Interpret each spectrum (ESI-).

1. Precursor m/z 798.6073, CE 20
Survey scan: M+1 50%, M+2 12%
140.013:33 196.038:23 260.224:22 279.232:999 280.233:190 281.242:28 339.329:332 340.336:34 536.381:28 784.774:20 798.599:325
Fragments are those of a phosphatidylethanolamine. Mass fits PE 18:2_22:0, C45H86NO8P, as [M-H]-. Double-bond positions are not determined. Retention 5.6 min.
Assigned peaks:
- 798.599 precursor
- 339.329 C22H43O2-
- 279.232 C18H31O2-

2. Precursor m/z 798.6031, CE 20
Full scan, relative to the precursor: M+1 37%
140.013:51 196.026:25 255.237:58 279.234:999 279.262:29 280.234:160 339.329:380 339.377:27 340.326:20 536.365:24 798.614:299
Fragments are those of a phosphatidylethanolamine. Mass fits PE 18:2_22:0, C45H86NO8P, as [M-H]-. Retention 5.6 min.
Assigned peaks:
- 339.329 C22H43O2-
- 279.234 C18H31O2-

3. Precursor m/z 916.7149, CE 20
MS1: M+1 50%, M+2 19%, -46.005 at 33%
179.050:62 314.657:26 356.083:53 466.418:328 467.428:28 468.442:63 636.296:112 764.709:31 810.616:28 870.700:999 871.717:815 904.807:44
Composition C51H98NO12-; not identified further. Likely class: Sphingolipids. Confidence 1.00. Retention 5.7 min.
Assigned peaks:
- 870.700 C50H96NO10-
- 468.442 C29H58NO3-
- 356.083 C11H18NO12-
- 179.050 C13H7O-

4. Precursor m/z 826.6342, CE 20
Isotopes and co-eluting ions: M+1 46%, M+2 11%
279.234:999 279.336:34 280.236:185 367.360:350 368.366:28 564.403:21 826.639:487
Ion C47H89NO8P-, likely [M-H]- of C47H90NO8P; structure open. Likely class: Glycerophospholipids. Confidence 1.00. Retention 6.0 min.
Assigned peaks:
- 826.639 precursor
- 367.360 C24H47O2-
- 279.234 C18H31O2-

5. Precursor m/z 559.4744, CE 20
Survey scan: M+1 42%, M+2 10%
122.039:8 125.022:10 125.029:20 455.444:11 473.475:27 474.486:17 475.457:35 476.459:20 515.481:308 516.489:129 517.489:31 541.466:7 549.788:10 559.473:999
Ion C36H63O4-, likely [M-H]- of C36H64O4; structure open. Likely class: Organooxygen compounds. Confidence 0.98. Retention 6.0 min.
Assigned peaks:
- 559.473 precursor
- 515.481 C35H63O2-
- 473.475 C33H61O-

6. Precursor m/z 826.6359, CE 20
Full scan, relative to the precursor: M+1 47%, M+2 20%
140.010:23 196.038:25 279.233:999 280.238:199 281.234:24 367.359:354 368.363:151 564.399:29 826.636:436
Fragments are those of a phosphatidylethanolamine. Mass fits PE 18:2_24:0, C47H90NO8P, as [M-H]-. Retention 6.0 min.
Assigned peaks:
- 826.636 precursor
- 367.359 C24H47O2-
- 279.233 C18H31O2-

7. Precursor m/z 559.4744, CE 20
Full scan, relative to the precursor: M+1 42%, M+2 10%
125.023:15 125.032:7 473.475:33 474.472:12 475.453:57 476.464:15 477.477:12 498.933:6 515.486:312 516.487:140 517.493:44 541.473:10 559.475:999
Ion C36H63O4-, likely [M-H]- of C36H64O4; structure open. Likely class: Organooxygen compounds. Confidence 0.99. Retention 6.0 min.
Assigned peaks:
- 559.475 precursor
- 515.486 C35H63O2-
- 475.453 C32H59O2-
- 473.475 C33H61O-
- 125.023 C6H5O3-

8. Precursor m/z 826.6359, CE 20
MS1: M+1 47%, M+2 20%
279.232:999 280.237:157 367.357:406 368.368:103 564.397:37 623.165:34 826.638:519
Level 3: PE 18:2_24:0 | C47H90NO8P | [M-H]-. Retention 6.0 min.
Assigned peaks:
- 826.638 precursor
- 367.357 C24H47O2-
- 279.232 C18H31O2-

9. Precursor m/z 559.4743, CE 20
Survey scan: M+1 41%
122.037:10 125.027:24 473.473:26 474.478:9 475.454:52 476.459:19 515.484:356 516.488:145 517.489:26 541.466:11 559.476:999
Ion C36H63O4-, likely [M-H]- of C36H64O4; structure open. Likely class: Organooxygen compounds. Confidence 0.99. Retention 6.0 min.
Assigned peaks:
- 559.476 precursor
- 515.484 C35H63O2-
- 475.454 C32H59O2-
- 473.473 C33H61O-

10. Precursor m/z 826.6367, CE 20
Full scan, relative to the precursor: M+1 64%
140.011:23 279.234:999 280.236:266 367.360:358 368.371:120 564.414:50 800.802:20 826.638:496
PE 18:2_24:0, C47H90NO8P, [M-H]-; phosphatidylethanolamine by its class-specific fragments. Chain lengths come from the fragments; sn-positions and double-bond positions are open. Retention 6.0 min.
Assigned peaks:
- 826.638 precursor
- 367.360 C24H47O2-
- 279.234 C18H31O2-

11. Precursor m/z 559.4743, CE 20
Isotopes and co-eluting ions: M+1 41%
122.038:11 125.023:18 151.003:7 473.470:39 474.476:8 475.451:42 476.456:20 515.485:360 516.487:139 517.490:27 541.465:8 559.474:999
Ion C36H63O4-, likely [M-H]- of C36H64O4; structure open. Confidence 0.99. Retention 6.0 min.
Assigned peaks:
- 559.474 precursor
- 515.485 C35H63O2-
- 475.451 C32H59O2-
- 473.470 C33H61O-

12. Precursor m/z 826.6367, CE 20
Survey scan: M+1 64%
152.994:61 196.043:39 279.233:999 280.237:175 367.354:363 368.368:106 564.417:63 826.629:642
Composition C47H89NO8P-; not identified further. Likely class: Glycerophospholipids. Confidence 1.00. Retention 6.1 min.
Assigned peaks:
- 826.629 precursor
- 564.417 C33H59NO4P-
- 279.233 C18H31O2-
- 152.994 C3H6O5P-

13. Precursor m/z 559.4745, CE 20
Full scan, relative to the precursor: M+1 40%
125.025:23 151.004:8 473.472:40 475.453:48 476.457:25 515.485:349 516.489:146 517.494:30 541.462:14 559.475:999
Ion C36H63O4-, likely [M-H]- of C36H64O4; structure open. Likely class: Organooxygen compounds. Confidence 0.99. Retention 6.1 min.
Assigned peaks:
- 559.475 precursor
- 541.462 C36H61O3-
- 515.485 C35H63O2-
- 475.453 C32H59O2-
- 473.472 C33H61O-
- 125.025 C6H5O3-

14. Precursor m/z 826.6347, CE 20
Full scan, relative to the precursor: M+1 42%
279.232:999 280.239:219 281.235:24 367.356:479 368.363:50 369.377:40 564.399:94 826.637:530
Ion C47H89NO8P-, likely [M-H]- of C47H90NO8P; structure open. Likely class: Glycerophospholipids. Confidence 1.00. Retention 6.1 min.
Assigned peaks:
- 826.637 precursor
- 564.399 C29H59NO7P-
- 367.356 C24H47O2-
- 279.232 C18H31O2-

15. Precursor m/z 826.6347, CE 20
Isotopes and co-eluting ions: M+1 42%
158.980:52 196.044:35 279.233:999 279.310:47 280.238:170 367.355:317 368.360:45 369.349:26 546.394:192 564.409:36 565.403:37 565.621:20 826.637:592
Ion C47H89NO8P-, likely [M-H]- of C47H90NO8P; structure open. Likely class: Glycerophospholipids. Confidence 0.97. Retention 6.1 min.
Assigned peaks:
- 826.637 precursor
- 546.394 C29H57NO6P-
- 367.355 C24H47O2-
- 279.233 C18H31O2-

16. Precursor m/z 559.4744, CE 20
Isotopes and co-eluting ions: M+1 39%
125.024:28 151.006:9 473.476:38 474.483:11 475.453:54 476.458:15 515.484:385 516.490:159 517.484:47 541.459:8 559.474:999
Ion C36H63O4-, likely [M-H]- of C36H64O4; structure open. Likely class: Organooxygen compounds. Confidence 0.99. Retention 6.1 min.
Assigned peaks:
- 559.474 precursor
- 515.484 C35H63O2-
- 475.453 C32H59O2-
- 473.476 C33H61O-
- 125.024 C6H5O3-

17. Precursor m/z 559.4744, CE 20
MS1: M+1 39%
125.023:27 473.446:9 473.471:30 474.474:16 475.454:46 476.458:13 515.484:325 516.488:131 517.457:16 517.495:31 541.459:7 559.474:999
Ion C36H63O4-, likely [M-H]- of C36H64O4; structure open. Likely class: Organooxygen compounds. Confidence 0.99. Retention 6.1 min.
Assigned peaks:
- 559.474 precursor
- 515.484 C35H63O2-
- 475.454 C32H59O2-
- 473.471 C33H61O-

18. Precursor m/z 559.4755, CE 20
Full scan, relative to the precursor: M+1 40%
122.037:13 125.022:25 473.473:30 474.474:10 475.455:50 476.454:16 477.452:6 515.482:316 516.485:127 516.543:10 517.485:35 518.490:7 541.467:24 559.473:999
Ion C36H63O4-, likely [M-H]- of C36H64O4; structure open. Likely class: Organooxygen compounds. Confidence 0.99. Retention 6.1 min.
Assigned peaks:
- 559.473 precursor
- 541.467 C36H61O3-
- 515.482 C35H63O2-
- 475.455 C32H59O2-
- 473.473 C33H61O-

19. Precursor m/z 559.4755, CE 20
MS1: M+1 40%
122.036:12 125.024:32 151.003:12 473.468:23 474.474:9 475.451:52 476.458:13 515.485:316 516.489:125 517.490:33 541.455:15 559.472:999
Ion C36H63O4-, likely [M-H]- of C36H64O4; structure open. Likely class: Organooxygen compounds. Confidence 0.99. Retention 6.1 min.
Assigned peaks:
- 559.472 precursor
- 515.485 C35H63O2-
- 475.451 C32H59O2-
- 125.024 C6H5O3-

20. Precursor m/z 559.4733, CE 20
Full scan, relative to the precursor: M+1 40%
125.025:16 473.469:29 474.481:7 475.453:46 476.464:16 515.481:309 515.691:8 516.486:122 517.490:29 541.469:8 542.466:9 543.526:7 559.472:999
Ion C36H63O4-, likely [M-H]- of C36H64O4; structure open. Likely class: Organooxygen compounds. Confidence 0.99. Retention 6.1 min.
Assigned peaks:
- 559.472 precursor
- 515.481 C35H63O2-
- 475.453 C32H59O2-
- 473.469 C33H61O-
- 125.025 C6H5O3-

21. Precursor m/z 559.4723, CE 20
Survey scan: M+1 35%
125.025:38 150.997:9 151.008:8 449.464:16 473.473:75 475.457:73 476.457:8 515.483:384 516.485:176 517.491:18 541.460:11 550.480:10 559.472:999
Ion C36H63O4-, likely [M-H]- of C36H64O4; structure open. Likely class: Organooxygen compounds. Confidence 0.99. Retention 6.1 min.
Assigned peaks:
- 559.472 precursor
- 515.483 C35H63O2-
- 473.473 C33H61O-
- 125.025 C6H5O3-

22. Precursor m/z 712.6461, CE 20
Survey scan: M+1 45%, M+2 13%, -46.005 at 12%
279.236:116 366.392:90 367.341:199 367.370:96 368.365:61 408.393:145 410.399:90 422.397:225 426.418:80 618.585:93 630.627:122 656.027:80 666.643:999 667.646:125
Composition C43H86NO6-; not identified further. Likely class: Sphingolipids. Confidence 0.99. Retention 6.1 min.
Assigned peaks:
- 666.643 C42H84NO4-
- 618.585 C40H76NO3-
- 422.397 C27H52NO2-
- 410.399 C26H52NO2-

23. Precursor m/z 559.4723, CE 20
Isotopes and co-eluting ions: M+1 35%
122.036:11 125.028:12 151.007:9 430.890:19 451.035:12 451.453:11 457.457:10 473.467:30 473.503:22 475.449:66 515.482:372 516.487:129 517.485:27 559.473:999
Ion C36H63O4-, likely [M-H]- of C36H64O4; structure open. Confidence 0.97. Retention 6.1 min.
Assigned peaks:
- 559.473 precursor
- 515.482 C35H63O2-
- 475.449 C32H59O2-
Chance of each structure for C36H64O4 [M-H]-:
- 0.15 CCCCCCCCCCCCCCCCCCCCCCCCCCCCCC(=O)c1c(O)cc(O)cc1O (in silico)
- 0.85 other

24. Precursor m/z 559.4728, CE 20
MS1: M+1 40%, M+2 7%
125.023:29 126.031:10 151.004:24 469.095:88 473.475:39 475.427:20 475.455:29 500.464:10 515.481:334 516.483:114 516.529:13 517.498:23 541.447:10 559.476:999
Ion C36H63O4-, likely [M-H]- of C36H64O4; structure open. Likely class: Organooxygen compounds. Confidence 0.95. Retention 6.2 min.
Assigned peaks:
- 559.476 precursor
- 515.481 C35H63O2-
- 475.455 C32H59O2-
- 475.427 C35H55-
- 473.475 C33H61O-

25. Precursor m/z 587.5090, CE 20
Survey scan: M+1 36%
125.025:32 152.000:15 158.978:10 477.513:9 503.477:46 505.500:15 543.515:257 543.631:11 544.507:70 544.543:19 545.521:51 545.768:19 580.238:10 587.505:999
Ion C38H67O4-, likely [M-H]- of C38H68O4; structure open. Confidence 0.91. Retention 6.5 min.
Assigned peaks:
- 587.505 precursor
- 543.515 C37H67O2-
- 505.500 C34H65O2-
- 125.025 C6H5O3-
Chance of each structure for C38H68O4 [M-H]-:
- 0.13 CCCCCCCCCCCCCCCCCCCCCCCCCCCCCCCC(=O)c1c(O)cc(O)cc1O (in silico)
- 0.87 other

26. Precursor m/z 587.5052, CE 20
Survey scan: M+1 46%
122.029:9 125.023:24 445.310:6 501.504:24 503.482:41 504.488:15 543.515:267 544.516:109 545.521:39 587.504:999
Ion C38H67O4-, likely [M-H]- of C38H68O4; structure open. Likely class: Organooxygen compounds. Confidence 0.99. Retention 6.5 min.
Assigned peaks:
- 587.504 precursor
- 543.515 C37H67O2-
- 503.482 C34H63O2-
- 501.504 C35H65O-
Chance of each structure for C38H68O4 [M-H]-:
- 0.11 CCCCCCCCCCCCCCCCCCCCCCCCCCCCCCCC(=O)c1c(O)cc(O)cc1O (in silico)
- 0.89 other

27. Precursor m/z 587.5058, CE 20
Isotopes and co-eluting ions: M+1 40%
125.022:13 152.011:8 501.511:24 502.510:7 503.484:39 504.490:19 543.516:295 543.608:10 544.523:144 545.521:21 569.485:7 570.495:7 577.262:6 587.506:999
Ion C38H67O4-, likely [M-H]- of C38H68O4; structure open. Likely class: Organooxygen compounds. Confidence 0.99. Retention 6.5 min.
Assigned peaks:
- 587.506 precursor
- 543.516 C37H67O2-
- 503.484 C34H63O2-
Chance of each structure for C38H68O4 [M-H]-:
- 0.11 CCCCCCCCCCCCCCCCCCCCCCCCCCCCCCCC(=O)c1c(O)cc(O)cc1O (in silico)
- 0.89 other

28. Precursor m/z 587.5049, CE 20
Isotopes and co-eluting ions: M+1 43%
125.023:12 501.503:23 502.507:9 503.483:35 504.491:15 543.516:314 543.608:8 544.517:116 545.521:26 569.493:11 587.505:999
Ion C38H67O4-, likely [M-H]- of C38H68O4; structure open. Confidence 0.99. Retention 6.5 min.
Assigned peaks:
- 587.505 precursor
- 543.516 C37H67O2-
- 503.483 C34H63O2-
- 501.503 C35H65O-
Chance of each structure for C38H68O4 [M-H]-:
- 0.11 CCCCCCCCCCCCCCCCCCCCCCCCCCCCCCCC(=O)c1c(O)cc(O)cc1O (in silico)
- 0.89 other

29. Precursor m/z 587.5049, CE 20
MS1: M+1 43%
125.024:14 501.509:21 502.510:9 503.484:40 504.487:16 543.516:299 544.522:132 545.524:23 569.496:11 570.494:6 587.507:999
Ion C38H67O4-, likely [M-H]- of C38H68O4; structure open. Likely class: Organooxygen compounds. Confidence 0.99. Retention 6.5 min.
Assigned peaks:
- 587.507 precursor
- 543.516 C37H67O2-
- 503.484 C34H63O2-
- 125.024 C6H5O3-
Chance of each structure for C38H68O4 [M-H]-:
- 0.11 CCCCCCCCCCCCCCCCCCCCCCCCCCCCCCCC(=O)c1c(O)cc(O)cc1O (in silico)
- 0.89 other

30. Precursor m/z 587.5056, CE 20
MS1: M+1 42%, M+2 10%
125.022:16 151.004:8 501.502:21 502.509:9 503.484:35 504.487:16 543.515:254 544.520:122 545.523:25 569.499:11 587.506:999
Ion C38H67O4-, likely [M-H]- of C38H68O4; structure open. Confidence 0.99. Retention 6.5 min.
Assigned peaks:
- 587.506 precursor
- 569.499 C38H65O3-
- 543.515 C37H67O2-
- 503.484 C34H63O2-
- 501.502 C35H65O-
Chance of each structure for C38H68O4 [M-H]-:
- 0.11 CCCCCCCCCCCCCCCCCCCCCCCCCCCCCCCC(=O)c1c(O)cc(O)cc1O (in silico)
- 0.89 other

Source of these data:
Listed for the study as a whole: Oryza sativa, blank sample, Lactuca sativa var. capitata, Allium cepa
Mass spectrometer: Waters Xevo G2 Q-Tof
Sample: tissue: leaf, stem; organism: Allium tuberosum; growth med: soil (promix and vermiculite)
Title: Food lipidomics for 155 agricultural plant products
